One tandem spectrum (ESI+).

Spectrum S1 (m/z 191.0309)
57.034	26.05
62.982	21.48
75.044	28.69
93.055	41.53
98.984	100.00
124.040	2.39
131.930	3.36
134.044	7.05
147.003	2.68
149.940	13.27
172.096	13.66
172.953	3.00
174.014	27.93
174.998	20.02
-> The ion is C3H12O7P+. This ion alone may not settle the call. Confidence 0.95. Elutes at 38 s.
Peaks:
57.034 = C3H5O+
75.044 = C3H7O2+
93.055 = C3H9O3+ loss of H3PO4
98.984 = H4O4P+ loss of C3H8O3

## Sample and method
Species: Pan troglodytes
Instrument: Q Exactive
Method: LC-MS/MS, Q Exactive, DDA
Material: feces
Extract: 50% methanol
Data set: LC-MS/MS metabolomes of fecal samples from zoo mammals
Keywords: Feces
